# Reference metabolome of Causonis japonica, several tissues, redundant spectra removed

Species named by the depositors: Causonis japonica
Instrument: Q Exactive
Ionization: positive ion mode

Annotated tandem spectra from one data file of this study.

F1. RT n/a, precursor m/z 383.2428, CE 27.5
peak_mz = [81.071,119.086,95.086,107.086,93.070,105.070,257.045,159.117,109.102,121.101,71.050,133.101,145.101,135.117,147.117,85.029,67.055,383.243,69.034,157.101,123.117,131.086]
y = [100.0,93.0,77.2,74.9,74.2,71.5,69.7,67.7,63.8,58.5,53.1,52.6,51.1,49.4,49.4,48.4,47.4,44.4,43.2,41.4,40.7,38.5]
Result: Main product ions: 119.086 C9H11+, 95.086 C7H11+, 81.071 C6H9+. The ion is C21H35O6+. Class: Prenol lipids. Estimated probability 0.99.

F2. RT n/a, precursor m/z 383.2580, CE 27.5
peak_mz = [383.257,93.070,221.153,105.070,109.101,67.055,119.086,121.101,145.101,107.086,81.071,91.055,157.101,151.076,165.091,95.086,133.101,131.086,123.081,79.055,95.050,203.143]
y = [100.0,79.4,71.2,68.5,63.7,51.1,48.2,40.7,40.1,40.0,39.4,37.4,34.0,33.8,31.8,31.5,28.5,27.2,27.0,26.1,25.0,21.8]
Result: Fragments: 221.153 C14H21O2+, 93.070 C7H9+. Ion C25H35O3+, likely [M+H]+ of C25H34O3; structure open. Class: Prenol lipids. Estimated probability 0.74.
Structure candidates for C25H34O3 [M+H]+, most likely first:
  5,6-epoxy-3-hydroxy-5,6-dihydro-12'-apo-beta-caroten-12'-al, CC(C=O)=CC=CC=C(C)C=CC=C(C)C=CC12OC1(C)CC(O)CC2(C)C: 25%
  CC(C=O)=CC=CC=C(C)C=CC=C(C)C=C=C1C(C)(C)CC(O)CC1(C)O: 4%
  CC(C=CC=C(C)C=CC1=C(C)C(=O)C(O)CC1(C)C)=CC=CC=C(C)CO (in silico): 3%
  none of these: 68%

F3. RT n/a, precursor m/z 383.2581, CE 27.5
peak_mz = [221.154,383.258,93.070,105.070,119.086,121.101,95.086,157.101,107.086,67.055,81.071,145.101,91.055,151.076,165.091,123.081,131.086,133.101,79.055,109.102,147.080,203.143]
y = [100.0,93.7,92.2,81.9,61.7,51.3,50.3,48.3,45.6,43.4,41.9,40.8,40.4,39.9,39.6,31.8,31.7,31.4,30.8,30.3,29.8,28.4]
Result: Main product ions: 221.154 C14H21O2+, 119.086 C9H11+, 105.070 C8H9+, 93.070 C7H9+. Ion C25H35O3+, likely [M+H]+ of C25H34O3; structure open. Class: Prenol lipids. Estimated probability 0.74.
Structure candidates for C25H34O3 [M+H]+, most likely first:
  5,6-epoxy-3-hydroxy-5,6-dihydro-12'-apo-beta-caroten-12'-al, CC(C=O)=CC=CC=C(C)C=CC=C(C)C=CC12OC1(C)CC(O)CC2(C)C: 25%
  CC(C=O)=CC=CC=C(C)C=CC=C(C)C=C=C1C(C)(C)CC(O)CC1(C)O: 4%
  CC(C=CC=C(C)C=CC1=C(C)C(=O)C(O)CC1(C)C)=CC=CC=C(C)CO (in silico): 3%
  none of these: 68%

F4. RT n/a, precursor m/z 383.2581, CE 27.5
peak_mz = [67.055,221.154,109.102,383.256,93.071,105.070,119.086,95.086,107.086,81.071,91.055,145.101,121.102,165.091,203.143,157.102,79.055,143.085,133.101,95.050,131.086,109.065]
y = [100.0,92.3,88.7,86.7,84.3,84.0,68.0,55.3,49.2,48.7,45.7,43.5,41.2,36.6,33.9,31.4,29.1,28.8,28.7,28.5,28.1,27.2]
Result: Not annotated.

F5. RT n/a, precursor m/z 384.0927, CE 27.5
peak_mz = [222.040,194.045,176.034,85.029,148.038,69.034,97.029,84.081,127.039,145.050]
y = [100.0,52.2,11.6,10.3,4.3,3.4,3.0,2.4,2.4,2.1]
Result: Assigned ions: 222.040 C10H8NO5+, 194.045 C9H8NO4+. The ion is C16H18NO10+. Estimated probability 1.00.

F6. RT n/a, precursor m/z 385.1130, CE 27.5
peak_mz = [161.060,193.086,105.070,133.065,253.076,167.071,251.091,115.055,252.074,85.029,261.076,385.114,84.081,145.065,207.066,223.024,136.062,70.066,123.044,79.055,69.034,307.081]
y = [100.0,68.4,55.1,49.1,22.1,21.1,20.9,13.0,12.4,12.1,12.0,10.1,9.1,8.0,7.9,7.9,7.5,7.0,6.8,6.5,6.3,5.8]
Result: Fragment formulas: 193.086 C11H13O3+, 161.060 C10H9O2+, 133.065 C9H9O+, 105.070 C8H9+. Ion C17H21O10+, likely [M+H]+ of C17H20O10; structure open. Estimated probability 0.93.

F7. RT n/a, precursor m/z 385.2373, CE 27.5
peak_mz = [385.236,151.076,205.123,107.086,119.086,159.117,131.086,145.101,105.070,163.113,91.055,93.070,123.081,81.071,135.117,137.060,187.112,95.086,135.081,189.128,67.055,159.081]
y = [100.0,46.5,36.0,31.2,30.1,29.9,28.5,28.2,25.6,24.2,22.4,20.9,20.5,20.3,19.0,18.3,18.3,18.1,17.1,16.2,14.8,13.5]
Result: Fragment formulas: 205.123 C13H17O2+, 151.076 C9H11O2+. The ion is C24H33O4+. Estimated probability 1.00.

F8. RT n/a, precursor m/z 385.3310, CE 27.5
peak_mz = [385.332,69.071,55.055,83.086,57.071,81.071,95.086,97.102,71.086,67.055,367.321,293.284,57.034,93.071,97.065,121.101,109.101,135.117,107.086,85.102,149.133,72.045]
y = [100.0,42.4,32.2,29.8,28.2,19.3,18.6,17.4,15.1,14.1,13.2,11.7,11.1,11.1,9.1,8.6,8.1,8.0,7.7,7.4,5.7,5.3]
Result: Ion C23H45O4+, likely [M+H]+ of C23H44O4; structure open. Estimated probability 0.94.

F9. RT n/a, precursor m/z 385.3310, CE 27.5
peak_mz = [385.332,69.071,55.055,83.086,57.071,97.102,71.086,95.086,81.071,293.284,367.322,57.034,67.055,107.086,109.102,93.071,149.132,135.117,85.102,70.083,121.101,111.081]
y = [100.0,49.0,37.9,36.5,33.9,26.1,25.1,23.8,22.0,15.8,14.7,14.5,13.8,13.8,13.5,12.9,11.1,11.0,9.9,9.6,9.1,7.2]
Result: Fragments: 97.102 C7H13+, 83.086 C6H11+, 71.086 C5H11+, 69.071 C5H9+, 57.071 C4H9+, 55.055 C4H7+. Ion C23H45O4+, likely [M+H]+ of C23H44O4; structure open. Estimated probability 0.95.

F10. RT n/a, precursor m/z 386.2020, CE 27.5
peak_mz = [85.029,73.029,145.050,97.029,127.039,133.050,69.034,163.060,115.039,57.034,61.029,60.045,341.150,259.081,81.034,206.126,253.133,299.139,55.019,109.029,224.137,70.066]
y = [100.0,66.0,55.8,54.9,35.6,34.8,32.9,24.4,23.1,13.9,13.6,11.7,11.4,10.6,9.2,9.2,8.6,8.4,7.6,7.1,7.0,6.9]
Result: Fragments: 145.050 C6H9O4+, 133.050 C5H9O4+, 127.039 C6H7O3+, 97.029 C5H5O2+, 85.029 C4H5O2+, 73.029 C3H5O2+. Ion C15H32NO10+, likely [M+NH4]+ of C15H28O10; structure open. Estimated probability 0.97.

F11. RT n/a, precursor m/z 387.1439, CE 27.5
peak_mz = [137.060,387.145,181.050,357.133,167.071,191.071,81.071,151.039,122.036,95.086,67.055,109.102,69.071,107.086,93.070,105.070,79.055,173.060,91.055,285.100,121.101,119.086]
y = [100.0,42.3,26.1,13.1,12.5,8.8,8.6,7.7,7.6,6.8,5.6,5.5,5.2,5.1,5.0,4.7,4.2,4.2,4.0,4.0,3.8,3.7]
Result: Assigned ions: 357.133 C20H21O6+, 191.071 C11H11O3+, 181.050 C9H9O4+, 167.071 C9H11O3+, 137.060 C8H9O2+, 81.071 C6H9+. The ion is C21H23O7+. Estimated probability 1.00.

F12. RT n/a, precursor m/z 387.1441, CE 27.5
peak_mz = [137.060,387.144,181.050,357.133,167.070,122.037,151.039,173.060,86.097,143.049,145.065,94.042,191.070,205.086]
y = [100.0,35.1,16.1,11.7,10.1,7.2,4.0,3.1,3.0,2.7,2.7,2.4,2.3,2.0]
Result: Fragment formulas: 357.133 C20H21O6+, 181.050 C9H9O4+, 137.060 C8H9O2+. The ion is C21H23O7+. Estimated probability 1.00.

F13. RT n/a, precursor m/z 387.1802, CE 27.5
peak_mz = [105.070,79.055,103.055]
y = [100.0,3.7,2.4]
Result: The ion is C22H27O6+. Estimated probability 0.99.

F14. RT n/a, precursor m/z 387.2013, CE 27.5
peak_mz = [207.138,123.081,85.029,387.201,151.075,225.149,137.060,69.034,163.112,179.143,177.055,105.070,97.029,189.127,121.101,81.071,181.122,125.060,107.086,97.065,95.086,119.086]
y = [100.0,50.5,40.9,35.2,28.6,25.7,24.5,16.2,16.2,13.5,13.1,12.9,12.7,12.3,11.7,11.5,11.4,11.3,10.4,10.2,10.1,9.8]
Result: Fragment formulas: 225.149 C13H21O3+, 207.138 C13H19O2+, 151.075 C9H11O2+, 137.060 C8H9O2+, 123.081 C8H11O+, 85.029 C4H5O2+. The ion is C19H31O8+. Estimated probability 1.00.

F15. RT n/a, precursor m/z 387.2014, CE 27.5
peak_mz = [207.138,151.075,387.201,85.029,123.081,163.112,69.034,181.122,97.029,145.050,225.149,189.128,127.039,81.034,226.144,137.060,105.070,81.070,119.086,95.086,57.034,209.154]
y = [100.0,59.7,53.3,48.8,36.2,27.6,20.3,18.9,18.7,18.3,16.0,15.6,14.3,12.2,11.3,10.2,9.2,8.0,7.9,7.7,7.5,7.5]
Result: Peaks explained: 207.138 C13H19O2+, 151.075 C9H11O2+, 85.029 C4H5O2+. The ion is C19H31O8+. Estimated probability 0.98.

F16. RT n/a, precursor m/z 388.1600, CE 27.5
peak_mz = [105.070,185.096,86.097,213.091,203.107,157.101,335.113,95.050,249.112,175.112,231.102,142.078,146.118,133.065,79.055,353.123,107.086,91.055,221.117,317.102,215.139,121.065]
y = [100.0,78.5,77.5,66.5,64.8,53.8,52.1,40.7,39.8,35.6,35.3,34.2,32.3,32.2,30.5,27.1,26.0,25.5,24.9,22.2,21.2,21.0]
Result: Peaks explained: 185.096 C13H13O+, 105.070 C8H9+. The ion is C17H26NO9+. Estimated probability 1.00.

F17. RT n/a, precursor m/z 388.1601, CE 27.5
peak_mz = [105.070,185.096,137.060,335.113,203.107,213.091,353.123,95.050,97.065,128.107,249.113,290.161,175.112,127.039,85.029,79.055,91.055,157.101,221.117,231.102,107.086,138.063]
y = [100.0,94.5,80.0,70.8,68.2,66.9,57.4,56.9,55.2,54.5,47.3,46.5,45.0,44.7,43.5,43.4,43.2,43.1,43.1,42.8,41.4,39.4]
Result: The ion is C17H26NO9+. Estimated probability 1.00.

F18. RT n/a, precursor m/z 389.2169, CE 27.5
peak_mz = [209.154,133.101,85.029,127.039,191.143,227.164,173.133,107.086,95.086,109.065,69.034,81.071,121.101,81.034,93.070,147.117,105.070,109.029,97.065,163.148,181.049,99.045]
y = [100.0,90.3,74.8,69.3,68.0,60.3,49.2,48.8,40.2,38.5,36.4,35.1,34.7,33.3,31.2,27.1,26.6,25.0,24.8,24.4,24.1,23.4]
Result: Main product ions: 209.154 C13H21O2+, 133.101 C10H13+, 127.039 C6H7O3+, 85.029 C4H5O2+. Ion C19H33O8+, likely [M+H]+ of C19H32O8; structure open. Estimated probability 0.92.

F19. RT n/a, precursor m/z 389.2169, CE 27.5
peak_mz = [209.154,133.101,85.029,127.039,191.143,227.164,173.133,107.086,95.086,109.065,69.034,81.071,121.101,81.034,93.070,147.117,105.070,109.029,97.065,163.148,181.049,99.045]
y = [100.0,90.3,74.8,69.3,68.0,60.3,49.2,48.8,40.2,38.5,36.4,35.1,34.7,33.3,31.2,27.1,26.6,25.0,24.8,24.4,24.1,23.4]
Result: Fragments: 209.154 C13H21O2+, 133.101 C10H13+. Ion C19H33O8+, likely [M+H]+ of C19H32O8; structure open. Estimated probability 0.92.

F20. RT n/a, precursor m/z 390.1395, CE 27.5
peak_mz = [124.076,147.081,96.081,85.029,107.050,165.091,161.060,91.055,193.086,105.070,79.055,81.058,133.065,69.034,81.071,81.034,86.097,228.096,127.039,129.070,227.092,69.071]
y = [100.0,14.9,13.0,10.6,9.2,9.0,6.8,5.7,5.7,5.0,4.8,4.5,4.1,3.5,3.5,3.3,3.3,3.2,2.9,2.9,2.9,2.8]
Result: Assigned ions: 147.081 C10H11O+, 124.076 C7H10NO+. The ion is C16H24NO10+. Estimated probability 0.95.

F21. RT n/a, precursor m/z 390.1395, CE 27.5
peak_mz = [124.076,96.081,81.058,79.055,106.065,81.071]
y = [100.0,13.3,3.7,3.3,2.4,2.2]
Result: Fragments: 124.076 C7H10NO+, 96.081 C6H10N+. The ion is C16H24NO10+. Estimated probability 0.95.

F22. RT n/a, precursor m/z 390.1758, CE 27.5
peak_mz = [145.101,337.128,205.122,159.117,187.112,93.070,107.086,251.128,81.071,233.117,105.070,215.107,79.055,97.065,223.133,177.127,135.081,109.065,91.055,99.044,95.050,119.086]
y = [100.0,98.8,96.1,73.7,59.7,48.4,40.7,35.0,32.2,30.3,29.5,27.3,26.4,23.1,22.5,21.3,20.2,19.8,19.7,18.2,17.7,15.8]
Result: Peaks explained: 337.128 C17H21O7+, 205.122 C13H17O2+, 187.112 C13H15O+, 159.117 C12H15+, 145.101 C11H13+, 93.070 C7H9+. Ion C17H28NO9+, likely [M+NH4]+ of C17H24O9; structure open. Estimated probability 0.98.

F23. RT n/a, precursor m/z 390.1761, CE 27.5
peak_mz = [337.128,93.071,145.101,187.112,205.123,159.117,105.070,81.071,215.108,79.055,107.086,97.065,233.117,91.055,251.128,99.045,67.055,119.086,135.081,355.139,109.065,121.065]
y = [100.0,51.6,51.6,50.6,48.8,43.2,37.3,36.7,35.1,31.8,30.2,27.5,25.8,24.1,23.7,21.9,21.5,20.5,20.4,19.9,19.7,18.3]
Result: Assigned ions: 337.128 C17H21O7+, 145.101 C11H13+, 93.071 C7H9+. The ion is C17H28NO9+. Estimated probability 0.99.

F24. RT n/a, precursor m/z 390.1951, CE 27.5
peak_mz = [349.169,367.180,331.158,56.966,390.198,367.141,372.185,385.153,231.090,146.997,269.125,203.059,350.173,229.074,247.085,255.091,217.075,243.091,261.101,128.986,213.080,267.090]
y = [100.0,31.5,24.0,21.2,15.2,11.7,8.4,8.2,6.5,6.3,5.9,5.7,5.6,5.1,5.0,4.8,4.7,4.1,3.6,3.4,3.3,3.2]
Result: Not annotated.

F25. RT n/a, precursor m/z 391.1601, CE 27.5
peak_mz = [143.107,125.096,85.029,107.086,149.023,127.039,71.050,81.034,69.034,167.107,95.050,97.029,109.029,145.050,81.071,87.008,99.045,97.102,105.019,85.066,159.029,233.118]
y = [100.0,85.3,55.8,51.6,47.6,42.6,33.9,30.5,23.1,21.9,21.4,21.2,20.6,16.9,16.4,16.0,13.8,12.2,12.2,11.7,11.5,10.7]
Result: Peaks explained: 143.107 C8H15O2+, 125.096 C8H13O+, 107.086 C8H11+, 85.029 C4H5O2+. The ion is C17H27O10+. Estimated probability 0.99.
